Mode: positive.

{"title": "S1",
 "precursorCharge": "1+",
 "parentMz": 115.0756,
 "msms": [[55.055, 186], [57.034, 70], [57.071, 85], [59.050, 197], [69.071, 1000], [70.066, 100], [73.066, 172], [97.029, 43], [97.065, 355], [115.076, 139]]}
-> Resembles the [M+H]+ spectrum of Mevalolactone (CC1(O)CCOC(=O)C1, m/z 131.0703); the precursor differs by -O. 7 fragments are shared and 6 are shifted. That gives C6H10O2 ([M+H]+). Probably one oxygen fewer (a deoxy form); the site is not known. Treat the relationship as a lead only. It comes off at 560 s.
Fragment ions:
- 55.055 C4H7+ loss of C2H4O2
- 57.071 C4H9+ loss of C2H2O2
- 59.050 C3H7O+ loss of C3H4O
- 69.071 C5H9+ loss of CH2O2
- 73.066 C4H9O+ loss of C2H2O
- 97.065 C6H9O+ loss of H2O
- 115.076 C6H11O2+ precursor

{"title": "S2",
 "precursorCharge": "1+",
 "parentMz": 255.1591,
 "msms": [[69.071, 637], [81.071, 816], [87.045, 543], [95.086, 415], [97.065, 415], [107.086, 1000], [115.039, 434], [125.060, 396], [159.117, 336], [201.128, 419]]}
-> Precursor ion composition C14H23O4+; no structure assigned. It comes off at 562 s.
Fragment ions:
- 69.071 C5H9+ loss of C9H14O4
- 81.071 C6H9+ loss of C8H14O4
- 87.045 C4H7O2+ loss of C10H16O2
- 95.086 C7H11+ loss of C7H12O4
- 97.065 C6H9O+ loss of C8H14O3
- 107.086 C8H11+ loss of C6H12O4
- 115.039 C5H7O3+ loss of C9H16O
- 125.060 C7H9O2+ loss of C7H14O2
- 159.117 C12H15+ loss of C2H8O4
- 201.128 C14H17O+ loss of 3 H2O

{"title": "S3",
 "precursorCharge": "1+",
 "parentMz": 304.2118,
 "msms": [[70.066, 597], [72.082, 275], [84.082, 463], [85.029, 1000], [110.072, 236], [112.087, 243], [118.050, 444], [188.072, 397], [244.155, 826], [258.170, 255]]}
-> [M+H]+ of CAR 8:0;O, C15H29NO5 (rule-based lipid annotation). It comes off at 566 s.
Fragment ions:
- 70.066 C4H8N+
- 72.082 C4H10N+
- 84.082 C5H10N+
- 85.029 C4H5O2+
- 118.050 C4H8NO3+ loss of C11H22O2
- 244.155 C12H22NO4+ loss of C3H8O
- 258.170 C13H24NO4+ loss of C2H6O

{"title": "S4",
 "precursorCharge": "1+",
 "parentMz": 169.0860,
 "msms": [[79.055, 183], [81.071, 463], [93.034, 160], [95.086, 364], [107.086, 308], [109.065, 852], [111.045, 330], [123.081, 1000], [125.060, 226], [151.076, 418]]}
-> Ion formula C9H13O3+; adduct and structure open. Estimated probability 1.00. It comes off at 567 s.
Fragment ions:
- 79.055 C6H7+ loss of C3H6O3
- 81.071 C6H9+ loss of C3H4O3
- 93.034 C6H5O+ loss of C3H8O2
- 95.086 C7H11+ loss of C2H2O3
- 107.086 C8H11+ loss of CH2O3
- 109.065 C7H9O+ loss of C2H4O2
- 111.045 C6H7O2+ loss of C3H6O
- 123.081 C8H11O+ loss of CH2O2
- 125.060 C7H9O2+ loss of C2H4O
- 151.076 C9H11O2+ loss of H2O
Chance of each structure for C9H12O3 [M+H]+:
- 0.09 3-methyl-2-(3-oxobutyl)-2H-furan-5-one, CC(=O)CCC1OC(=O)C=C1C
- 0.04 Epoxyoxophorone, CC1(C)CC(=O)C2OC2(C)C1=O
- 0.03 2-(3-oxobutyl)cyclopentane-1,3-dione, CC(=O)CCC1C(=O)CCC1=O
- 0.03 CC(=O)CCC1=C(C)COC1=O (in silico)
- 0.81 something else

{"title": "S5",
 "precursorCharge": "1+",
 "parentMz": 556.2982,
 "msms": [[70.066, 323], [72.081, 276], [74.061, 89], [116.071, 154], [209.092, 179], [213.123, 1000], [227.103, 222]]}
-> Ion formula C25H42N5O9+; adduct and structure open. Class: Polypeptides. Estimated probability 0.99. It comes off at 570 s.
Fragment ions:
- 70.066 C4H8N+
- 72.081 C4H10N+
- 74.061 C3H8NO+
- 116.071 C5H10NO2+
- 209.092 C10H13N2O3+
- 213.123 C10H17N2O3+

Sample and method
Species: Mus musculus
Mass spectrometer: Q-Exactive
Preparation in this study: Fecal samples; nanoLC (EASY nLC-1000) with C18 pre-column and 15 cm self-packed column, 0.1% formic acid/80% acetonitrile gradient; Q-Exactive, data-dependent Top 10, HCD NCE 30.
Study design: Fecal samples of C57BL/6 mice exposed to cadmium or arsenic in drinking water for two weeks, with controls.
Sample metadata: time: 2 weeks exposure; material: feces; medium: drinking water; method: nanoLC Q-Exactive positive DDA; strain: C57BL/6
Project: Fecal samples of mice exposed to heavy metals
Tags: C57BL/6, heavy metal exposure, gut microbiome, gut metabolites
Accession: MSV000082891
